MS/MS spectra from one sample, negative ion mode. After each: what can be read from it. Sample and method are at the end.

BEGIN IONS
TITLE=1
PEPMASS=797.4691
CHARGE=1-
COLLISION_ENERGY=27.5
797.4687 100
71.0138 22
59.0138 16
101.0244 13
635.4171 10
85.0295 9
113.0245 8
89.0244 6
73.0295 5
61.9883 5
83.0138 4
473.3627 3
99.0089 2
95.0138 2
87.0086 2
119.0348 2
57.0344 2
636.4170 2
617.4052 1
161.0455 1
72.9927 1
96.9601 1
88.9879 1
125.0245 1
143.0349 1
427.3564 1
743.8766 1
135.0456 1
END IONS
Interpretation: Composition C42H69O14-; not identified further. Estimated probability 1.00.
Assigned peaks: 797.4687: precursor; 635.4171: C36H59O9-; 161.0455: C6H9O5-; 119.0348: C4H7O4-; 113.0245: C5H5O3-; 101.0244: C4H5O3-; 99.0089: C4H3O3-; 95.0138: C5H3O2-; 89.0244: C3H5O3-; 87.0086: C3H3O3-; 85.0295: C4H5O2-; 83.0138: C4H3O2-; 73.0295: C3H5O2-; 72.9927: C2HO3-; 71.0138: C3H3O2-; 59.0138: C2H3O2-; 57.0344: C3H5O-

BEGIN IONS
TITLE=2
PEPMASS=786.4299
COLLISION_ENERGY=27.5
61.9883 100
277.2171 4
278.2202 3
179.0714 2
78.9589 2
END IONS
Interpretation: No annotation.

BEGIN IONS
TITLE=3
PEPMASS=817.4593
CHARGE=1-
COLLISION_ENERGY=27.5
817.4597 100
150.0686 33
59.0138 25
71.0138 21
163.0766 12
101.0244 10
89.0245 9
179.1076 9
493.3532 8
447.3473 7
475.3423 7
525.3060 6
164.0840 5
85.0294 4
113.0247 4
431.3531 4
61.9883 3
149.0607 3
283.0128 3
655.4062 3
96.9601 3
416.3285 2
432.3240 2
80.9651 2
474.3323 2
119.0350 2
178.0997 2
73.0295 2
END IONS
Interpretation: Composition C41H69O16-; not identified further. Estimated probability 0.95.
Assigned peaks: 817.4597: precursor; 655.4062: C35H59O11-; 493.3532: C29H49O6-; 431.3531: C28H47O3-; 179.1076: C11H15O2-; 164.0840: C10H12O2-•; 163.0766: C10H11O2-; 150.0686: C9H10O2-•; 149.0607: C9H9O2-; 119.0350: C4H7O4-; 113.0247: C5H5O3-; 101.0244: C4H5O3-; 89.0245: C3H5O3-; 85.0294: C4H5O2-; 73.0295: C3H5O2-; 71.0138: C3H3O2-; 59.0138: C2H3O2-

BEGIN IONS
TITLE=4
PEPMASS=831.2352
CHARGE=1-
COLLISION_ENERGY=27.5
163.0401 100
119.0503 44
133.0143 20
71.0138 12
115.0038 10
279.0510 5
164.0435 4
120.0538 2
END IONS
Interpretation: Composition C39H43O20-; not identified further. Estimated probability 0.94.
Assigned peaks: 279.0510: C13H11O7-; 163.0401: C9H7O3-; 133.0143: C4H5O5-; 119.0503: C8H7O-; 115.0038: C4H3O4-; 71.0138: C3H3O2-

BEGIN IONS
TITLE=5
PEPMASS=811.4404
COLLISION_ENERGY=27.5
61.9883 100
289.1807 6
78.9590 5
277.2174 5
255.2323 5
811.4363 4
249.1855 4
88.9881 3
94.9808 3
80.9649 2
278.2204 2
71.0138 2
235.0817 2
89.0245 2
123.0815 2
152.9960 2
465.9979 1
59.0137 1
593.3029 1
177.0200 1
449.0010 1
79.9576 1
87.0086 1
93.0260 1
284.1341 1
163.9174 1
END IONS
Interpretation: No annotation.

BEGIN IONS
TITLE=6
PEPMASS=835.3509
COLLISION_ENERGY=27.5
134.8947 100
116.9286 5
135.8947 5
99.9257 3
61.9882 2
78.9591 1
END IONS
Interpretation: No confident match or formula.

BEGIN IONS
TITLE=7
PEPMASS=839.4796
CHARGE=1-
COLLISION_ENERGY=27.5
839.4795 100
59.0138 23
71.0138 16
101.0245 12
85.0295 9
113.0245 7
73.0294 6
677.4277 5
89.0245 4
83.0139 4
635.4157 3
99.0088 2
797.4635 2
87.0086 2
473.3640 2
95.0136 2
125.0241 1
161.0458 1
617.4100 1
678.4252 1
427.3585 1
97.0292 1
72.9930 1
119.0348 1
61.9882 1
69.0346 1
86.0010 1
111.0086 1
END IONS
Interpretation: Likely formula C44H72O15 ([M-H]-, ion C44H71O15-). Estimated probability 0.96.
Assigned peaks: 839.4795: precursor; 677.4277: C38H61O10-; 473.3640: C30H49O4-; 427.3585: C29H47O2-; 161.0458: C6H9O5-; 125.0241: C6H5O3-; 113.0245: C5H5O3-; 101.0245: C4H5O3-; 99.0088: C4H3O3-; 95.0136: C5H3O2-; 89.0245: C3H5O3-; 87.0086: C3H3O3-; 85.0295: C4H5O2-; 83.0139: C4H3O2-; 73.0294: C3H5O2-; 71.0138: C3H3O2-; 59.0138: C2H3O2-

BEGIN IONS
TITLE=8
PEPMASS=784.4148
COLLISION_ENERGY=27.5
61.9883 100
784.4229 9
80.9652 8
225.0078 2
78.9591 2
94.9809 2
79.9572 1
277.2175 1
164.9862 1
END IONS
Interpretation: Unassigned.

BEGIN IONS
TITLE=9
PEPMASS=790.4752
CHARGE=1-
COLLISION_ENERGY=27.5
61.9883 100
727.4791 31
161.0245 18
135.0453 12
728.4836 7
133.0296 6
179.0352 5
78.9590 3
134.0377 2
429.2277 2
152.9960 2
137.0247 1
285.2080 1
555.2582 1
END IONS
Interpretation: Composition C43H68NO12-; not identified further. Class: Organooxygen compounds. Estimated probability 0.94.
Assigned peaks: 179.0352: C9H7O4-; 161.0245: C9H5O3-; 135.0453: C8H7O2-; 133.0296: C8H5O2-

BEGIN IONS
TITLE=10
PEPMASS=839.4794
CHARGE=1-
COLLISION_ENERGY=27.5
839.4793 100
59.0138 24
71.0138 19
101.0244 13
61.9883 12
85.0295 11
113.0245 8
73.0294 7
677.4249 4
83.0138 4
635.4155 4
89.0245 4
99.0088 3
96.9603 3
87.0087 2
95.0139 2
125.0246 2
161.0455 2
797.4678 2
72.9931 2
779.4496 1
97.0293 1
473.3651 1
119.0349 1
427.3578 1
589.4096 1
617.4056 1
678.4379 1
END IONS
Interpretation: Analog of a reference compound (CC(=O)OCC1OC(OC2CCC34CC35CC(O)C3(C)C(C(C)CCC=C(C)C(=O)O)C(O)CC3(C)C5CCC4C2(C)C)C(O)C(O)C1OC1OCC(O)C(O)C1O); mass difference +16.0313, +CH4. Likely C44H72O15, observed as [M-H]-. The link is tentative.
Assigned peaks: 839.4793: precursor; 617.4056: C36H57O8-; 161.0455: C6H9O5-; 125.0246: C6H5O3-; 113.0245: C5H5O3-; 101.0244: C4H5O3-; 99.0088: C4H3O3-; 97.0293: C5H5O2-; 95.0139: C5H3O2-; 89.0245: C3H5O3-; 87.0087: C3H3O3-; 85.0295: C4H5O2-; 83.0138: C4H3O2-; 73.0294: C3H5O2-; 72.9931: C2HO3-; 71.0138: C3H3O2-; 59.0138: C2H3O2-

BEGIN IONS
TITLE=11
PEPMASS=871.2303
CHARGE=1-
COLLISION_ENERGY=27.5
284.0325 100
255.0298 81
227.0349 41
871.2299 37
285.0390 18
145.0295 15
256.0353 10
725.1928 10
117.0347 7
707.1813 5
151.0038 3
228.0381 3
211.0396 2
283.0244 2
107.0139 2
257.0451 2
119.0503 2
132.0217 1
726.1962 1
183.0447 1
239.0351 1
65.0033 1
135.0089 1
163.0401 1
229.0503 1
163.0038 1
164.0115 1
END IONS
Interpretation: Likely formula C41H44O21 ([M-H]-, ion C41H43O21-). Class: Flavonoids. Estimated probability 0.98.
Assigned peaks: 871.2299: precursor; 284.0325: C15H8O6-•; 227.0349: C13H7O4-; 145.0295: C9H5O2-; 117.0347: C8H5O-

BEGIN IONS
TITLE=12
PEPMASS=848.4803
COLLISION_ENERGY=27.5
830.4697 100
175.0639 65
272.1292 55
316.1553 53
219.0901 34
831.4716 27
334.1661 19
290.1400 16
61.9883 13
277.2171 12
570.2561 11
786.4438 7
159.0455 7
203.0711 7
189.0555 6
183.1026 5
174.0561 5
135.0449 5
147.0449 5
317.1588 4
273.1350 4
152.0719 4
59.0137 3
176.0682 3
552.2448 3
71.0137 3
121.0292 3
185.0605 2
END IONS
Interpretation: Unknown.

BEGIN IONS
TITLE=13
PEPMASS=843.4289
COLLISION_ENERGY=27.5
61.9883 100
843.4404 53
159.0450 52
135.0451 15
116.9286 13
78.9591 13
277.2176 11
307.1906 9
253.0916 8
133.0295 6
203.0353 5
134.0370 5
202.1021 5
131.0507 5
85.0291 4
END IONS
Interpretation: Unassigned.

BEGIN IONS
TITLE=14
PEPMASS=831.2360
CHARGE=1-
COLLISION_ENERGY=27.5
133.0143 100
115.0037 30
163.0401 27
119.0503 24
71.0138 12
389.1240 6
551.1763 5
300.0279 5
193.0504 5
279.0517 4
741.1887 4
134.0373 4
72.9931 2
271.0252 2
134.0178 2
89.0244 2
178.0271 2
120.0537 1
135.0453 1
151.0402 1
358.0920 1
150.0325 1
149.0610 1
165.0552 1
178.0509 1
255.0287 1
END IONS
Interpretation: Composition C39H43O20-; not identified further. Estimated probability 0.94.
Assigned peaks: 389.1240: C20H21O8-; 279.0517: C13H11O7-; 193.0504: C10H9O4-; 163.0401: C9H7O3-; 133.0143: C4H5O5-; 119.0503: C8H7O-; 115.0037: C4H3O4-; 71.0138: C3H3O2-

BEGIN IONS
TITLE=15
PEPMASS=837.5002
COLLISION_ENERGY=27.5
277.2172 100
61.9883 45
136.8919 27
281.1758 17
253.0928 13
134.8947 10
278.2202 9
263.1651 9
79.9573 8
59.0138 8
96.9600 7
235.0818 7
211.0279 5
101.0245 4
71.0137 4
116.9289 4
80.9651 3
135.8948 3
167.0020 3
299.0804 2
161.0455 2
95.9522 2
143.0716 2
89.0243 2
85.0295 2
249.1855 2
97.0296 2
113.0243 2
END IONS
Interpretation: No annotation.

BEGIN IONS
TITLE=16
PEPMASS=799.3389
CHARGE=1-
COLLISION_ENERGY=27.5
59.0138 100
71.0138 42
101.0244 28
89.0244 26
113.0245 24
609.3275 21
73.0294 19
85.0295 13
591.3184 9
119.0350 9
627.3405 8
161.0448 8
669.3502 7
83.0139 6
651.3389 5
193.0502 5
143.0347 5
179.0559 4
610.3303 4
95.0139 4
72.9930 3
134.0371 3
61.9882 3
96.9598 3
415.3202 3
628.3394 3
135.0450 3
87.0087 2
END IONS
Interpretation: Composition C38H55O18-; not identified further. Estimated probability 0.95.
Assigned peaks: 669.3502: C34H53O13-; 651.3389: C34H51O12-; 627.3405: C32H51O12-; 591.3184: C32H47O10-; 193.0502: C10H9O4-; 179.0559: C6H11O6-; 143.0347: C6H7O4-; 119.0350: C4H7O4-; 113.0245: C5H5O3-; 101.0244: C4H5O3-; 95.0139: C5H3O2-; 89.0244: C3H5O3-; 85.0295: C4H5O2-; 83.0139: C4H3O2-; 73.0294: C3H5O2-; 71.0138: C3H3O2-; 59.0138: C2H3O2-

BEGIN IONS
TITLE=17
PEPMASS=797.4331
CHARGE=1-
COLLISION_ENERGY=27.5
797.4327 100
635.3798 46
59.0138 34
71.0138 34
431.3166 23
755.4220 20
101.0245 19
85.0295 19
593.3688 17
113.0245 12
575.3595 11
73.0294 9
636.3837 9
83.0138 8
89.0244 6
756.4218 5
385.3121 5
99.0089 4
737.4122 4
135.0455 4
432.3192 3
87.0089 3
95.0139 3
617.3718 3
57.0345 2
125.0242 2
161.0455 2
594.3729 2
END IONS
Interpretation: Likely formula C41H66O15 ([M-H]-, ion C41H65O15-). Class: Steroids and steroid derivatives. Estimated probability 0.78.
Assigned peaks: 797.4327: precursor; 755.4220: C39H63O14- loss of C2H2O; 737.4122: C39H61O13- loss of C2H4O2; 635.3798: C35H55O10-; 617.3718: C35H53O9-; 575.3595: C33H51O8-; 431.3166: C27H43O4-; 385.3121: C26H41O2-; 161.0455: C6H9O5-; 135.0455: C8H7O2-; 125.0242: C6H5O3-; 113.0245: C5H5O3-; 101.0245: C4H5O3-; 99.0089: C4H3O3-; 95.0139: C5H3O2-; 89.0244: C3H5O3-; 87.0089: C3H3O3-; 85.0295: C4H5O2-; 83.0138: C4H3O2-; 73.0294: C3H5O2-; 71.0138: C3H3O2-; 59.0138: C2H3O2-; 57.0345: C3H5O-

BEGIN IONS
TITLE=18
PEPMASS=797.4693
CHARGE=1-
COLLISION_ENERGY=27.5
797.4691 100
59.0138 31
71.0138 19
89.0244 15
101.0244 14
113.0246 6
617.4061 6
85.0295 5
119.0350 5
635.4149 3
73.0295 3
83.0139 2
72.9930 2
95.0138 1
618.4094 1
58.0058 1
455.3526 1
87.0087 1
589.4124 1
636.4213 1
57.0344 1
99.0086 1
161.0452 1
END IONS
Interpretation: Likely formula C42H70O14 ([M-H]-, ion C42H69O14-). Estimated probability 0.99.
Assigned peaks: 797.4691: precursor; 617.4061: C36H57O8-; 119.0350: C4H7O4-; 113.0246: C5H5O3-; 101.0244: C4H5O3-; 95.0138: C5H3O2-; 89.0244: C3H5O3-; 85.0295: C4H5O2-; 83.0139: C4H3O2-; 73.0295: C3H5O2-; 72.9930: C2HO3-; 71.0138: C3H3O2-; 59.0138: C2H3O2-

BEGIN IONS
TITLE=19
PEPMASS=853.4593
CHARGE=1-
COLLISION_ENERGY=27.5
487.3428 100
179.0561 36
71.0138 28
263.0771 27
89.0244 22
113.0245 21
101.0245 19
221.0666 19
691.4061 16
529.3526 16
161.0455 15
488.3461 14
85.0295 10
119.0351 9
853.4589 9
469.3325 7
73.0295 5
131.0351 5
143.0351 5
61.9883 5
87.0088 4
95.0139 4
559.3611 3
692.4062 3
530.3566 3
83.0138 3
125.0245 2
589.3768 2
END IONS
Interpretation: Likely formula C44H70O16 ([M-H]-, ion C44H69O16-). Estimated probability 0.98.
Assigned peaks: 853.4589: precursor; 691.4061: C38H59O11-; 487.3428: C30H47O5-; 469.3325: C30H45O4-; 263.0771: C10H15O8-; 221.0666: C8H13O7-; 179.0561: C6H11O6-; 161.0455: C6H9O5-; 143.0351: C6H7O4-; 131.0351: C5H7O4-; 119.0351: C4H7O4-; 113.0245: C5H5O3-; 101.0245: C4H5O3-; 89.0244: C3H5O3-; 87.0088: C3H3O3-; 85.0295: C4H5O2-; 73.0295: C3H5O2-; 71.0138: C3H3O2-

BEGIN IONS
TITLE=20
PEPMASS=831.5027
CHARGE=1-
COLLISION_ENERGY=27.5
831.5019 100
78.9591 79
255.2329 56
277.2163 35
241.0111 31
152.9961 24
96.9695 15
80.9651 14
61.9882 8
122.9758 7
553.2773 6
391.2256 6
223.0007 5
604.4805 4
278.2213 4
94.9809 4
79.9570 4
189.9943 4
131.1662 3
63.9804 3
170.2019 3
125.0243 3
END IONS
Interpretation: [M-H]- of PI 16:0_18:3, C43H77O13P (rule-based lipid annotation). Double-bond positions are not determined.
Assigned peaks: 831.5019: precursor; 391.2256: C19H36O6P-; 255.2329: C16H31O2-; 152.9961: C3H6O5P-; 96.9695: H2O4P-; 78.9591: O3P-

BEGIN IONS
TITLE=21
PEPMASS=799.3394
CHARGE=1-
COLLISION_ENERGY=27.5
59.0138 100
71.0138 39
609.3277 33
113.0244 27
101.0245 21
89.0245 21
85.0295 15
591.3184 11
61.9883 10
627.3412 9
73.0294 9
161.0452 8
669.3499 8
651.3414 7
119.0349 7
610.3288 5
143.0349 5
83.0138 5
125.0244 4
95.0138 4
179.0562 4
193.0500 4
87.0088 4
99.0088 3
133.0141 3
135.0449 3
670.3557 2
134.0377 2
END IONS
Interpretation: Composition C38H55O18-; not identified further. Estimated probability 0.95.
Assigned peaks: 669.3499: C34H53O13-; 651.3414: C34H51O12-; 627.3412: C32H51O12-; 609.3277: C32H49O11-; 591.3184: C32H47O10-; 161.0452: C6H9O5-; 143.0349: C6H7O4-; 125.0244: C6H5O3-; 119.0349: C4H7O4-; 113.0244: C5H5O3-; 101.0245: C4H5O3-; 95.0138: C5H3O2-; 89.0245: C3H5O3-; 85.0295: C4H5O2-; 83.0138: C4H3O2-; 73.0294: C3H5O2-; 71.0138: C3H3O2-; 59.0138: C2H3O2-

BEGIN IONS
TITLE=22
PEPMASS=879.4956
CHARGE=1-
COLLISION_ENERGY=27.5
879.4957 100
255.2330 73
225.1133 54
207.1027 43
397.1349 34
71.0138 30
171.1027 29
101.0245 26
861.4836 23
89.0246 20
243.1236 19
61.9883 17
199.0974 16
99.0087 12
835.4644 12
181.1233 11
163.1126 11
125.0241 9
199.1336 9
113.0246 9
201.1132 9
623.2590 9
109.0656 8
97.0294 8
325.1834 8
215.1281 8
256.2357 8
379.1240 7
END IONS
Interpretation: Composition C43H75O18-; not identified further. Estimated probability 0.93.
Assigned peaks: 879.4957: precursor; 623.2590: C27H43O16-; 397.1349: C15H25O12-; 255.2330: C16H31O2-; 243.1236: C12H19O5-; 225.1133: C12H17O4-; 207.1027: C12H15O3-; 201.1132: C10H17O4-; 199.1336: C11H19O3-; 199.0974: C10H15O4-; 181.1233: C11H17O2-; 171.1027: C9H15O3-; 163.1126: C11H15O-; 125.0241: C6H5O3-; 113.0246: C5H5O3-; 109.0656: C7H9O-; 101.0245: C4H5O3-; 99.0087: C4H3O3-; 97.0294: C5H5O2-; 89.0246: C3H5O3-; 71.0138: C3H3O2-

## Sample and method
Source given for the study: Adiantum capillus-veneris
MS platform: Q Exactive
Project: Reference metabolome of Adiantum capillus-veneris, several tissues, redundant spectra removed
